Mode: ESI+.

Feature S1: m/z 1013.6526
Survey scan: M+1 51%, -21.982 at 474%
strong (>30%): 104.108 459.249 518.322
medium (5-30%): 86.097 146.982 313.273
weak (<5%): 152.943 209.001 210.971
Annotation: Ion formula C48H100N2NaO14P2+; adduct and structure open. Elutes at 1.4 min. CE 30.
Annotated peaks: 86.097 C5H12N+ | 104.108 C5H14NO+ | 146.982 C2H5NaO4P+

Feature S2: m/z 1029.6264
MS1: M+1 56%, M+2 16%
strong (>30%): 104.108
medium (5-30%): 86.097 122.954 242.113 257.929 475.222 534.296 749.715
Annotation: Ion formula C48H100KN2O14P2+; adduct and structure open. This ion alone may not settle the call. Elutes at 1.4 min. CE 30.
Annotated peaks: 86.097 C5H12N+ | 104.108 C5H14NO+ | 749.715 C47H93N2O4+

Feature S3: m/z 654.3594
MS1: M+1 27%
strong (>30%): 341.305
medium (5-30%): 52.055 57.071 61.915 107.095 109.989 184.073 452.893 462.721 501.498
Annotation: No annotation. Elutes at 1.4 min. CE 30.

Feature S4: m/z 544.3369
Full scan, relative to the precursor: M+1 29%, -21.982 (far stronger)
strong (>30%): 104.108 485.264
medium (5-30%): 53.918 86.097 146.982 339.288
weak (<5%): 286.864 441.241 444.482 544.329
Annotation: C26H52NO7P, seen as [M+Na]+: LPC 18:1. The chain is known only by its carbons and double bonds. Belongs to lysophosphatidylcholine. Elutes at 1.5 min. CE 30.
Annotated peaks: 86.097 C5H12N+ | 104.108 C5H14NO+ | 146.982 C2H5NaO4P+ | 339.288 C19H40NaO3+ | 441.241 C21H39NaO6P+

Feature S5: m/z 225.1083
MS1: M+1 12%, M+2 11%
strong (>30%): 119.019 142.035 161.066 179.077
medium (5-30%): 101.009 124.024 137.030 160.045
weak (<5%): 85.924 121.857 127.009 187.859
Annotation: Unassigned. Elutes at 1.5 min. CE 30.

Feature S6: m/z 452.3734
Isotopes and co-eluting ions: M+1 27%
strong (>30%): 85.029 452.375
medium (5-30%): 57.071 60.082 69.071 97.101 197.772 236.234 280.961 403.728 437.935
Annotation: Ion formula C27H50NO4+; adduct and structure open. Class: Fatty Acyls. Elutes at 1.5 min. CE 30.
Annotated peaks: 57.071 C4H9+ | 60.082 C3H10N+ | 69.071 C5H9+ | 85.029 C4H5O2+ | 97.101 C7H13+ | 452.375 C27H50NO4+ (precursor)

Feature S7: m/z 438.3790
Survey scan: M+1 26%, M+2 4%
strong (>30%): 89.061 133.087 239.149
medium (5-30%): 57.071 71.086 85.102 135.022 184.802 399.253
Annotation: C23H52NO6+; most likely C23H48O6 as [M+NH4]+. No structure assigned. Class: Organooxygen compounds. Elutes at 1.5 min. CE 30.
Possible structures for C23H48O6 [M+NH4]+ (probability): 2-[2-[2-[2-(2-tridecoxyethoxy)ethoxy]ethoxy]ethoxy]ethanol, CCCCCCCCCCCCCOCCOCCOCCOCCOCCO (30%) | other (70%)
Annotated peaks: 57.071 C4H9+ | 71.086 C5H11+ | 85.102 C6H13+ | 239.149 C10H23O6+

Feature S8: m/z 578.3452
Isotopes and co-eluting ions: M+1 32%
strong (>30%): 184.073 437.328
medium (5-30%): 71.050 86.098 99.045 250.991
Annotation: Ion formula C28H53NO9P+; adduct and structure open. Class: Glycerophospholipids. Elutes at 1.6 min. CE 30.
Annotated peaks: 71.050 C4H7O+ | 86.098 C5H12N+ | 99.045 C5H7O2+ | 184.073 C5H15NO4P+ | 437.328 C26H45O5+

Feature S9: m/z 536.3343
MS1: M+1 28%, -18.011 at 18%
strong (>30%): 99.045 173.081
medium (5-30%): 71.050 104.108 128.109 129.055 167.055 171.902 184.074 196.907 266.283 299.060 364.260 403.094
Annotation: Ion formula C26H51NO8P+; adduct and structure open. Class: Glycerophospholipids. Elutes at 1.6 min. CE 30.
Annotated peaks: 71.050 C4H7O+ | 99.045 C5H7O2+ | 104.108 C5H14NO+ | 128.109 C7H14NO+ | 129.055 C6H9O3+ | 173.081 C8H13O4+ | 184.074 C5H15NO4P+

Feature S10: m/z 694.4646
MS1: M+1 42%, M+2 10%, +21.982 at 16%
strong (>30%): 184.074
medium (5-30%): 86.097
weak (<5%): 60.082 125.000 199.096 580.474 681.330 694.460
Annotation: Lipid PC 27:1;O2 (C35H69NO10P, [M]+); chains and positions are not fixed. Elutes at 1.6 min. CE 30.
Annotated peaks: 86.097 C5H12N+ | 184.074 C5H15NO4P+

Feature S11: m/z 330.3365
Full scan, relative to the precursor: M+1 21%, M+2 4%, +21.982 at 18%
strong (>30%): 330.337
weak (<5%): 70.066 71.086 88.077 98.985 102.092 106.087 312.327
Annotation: Ion formula C20H44NO2+; adduct and structure open. Class: Fatty Acyls. Elutes at 1.7 min. CE 30.
Annotated peaks: 71.086 C5H11+ | 312.327 C20H42NO+ | 330.337 C20H44NO2+ (precursor)

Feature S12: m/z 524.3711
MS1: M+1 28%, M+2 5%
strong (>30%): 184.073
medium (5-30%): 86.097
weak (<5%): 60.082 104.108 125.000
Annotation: Ion formula C26H55NO7P+; adduct and structure open. Class: Glycerophospholipids. Elutes at 1.7 min. CE 30.
Annotated peaks: 86.097 C5H12N+ | 184.073 C5H15NO4P+

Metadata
Organism or sample type: Homo sapiens
Instrument: Thermo Q Exactive Orbitrap
Method: reversed-phase C18, positive mode
Extract: methanol
Material: whole blood
Clinical group: healthy control
Run details: sample source: Whole blood; disease state: Healthy control
Study: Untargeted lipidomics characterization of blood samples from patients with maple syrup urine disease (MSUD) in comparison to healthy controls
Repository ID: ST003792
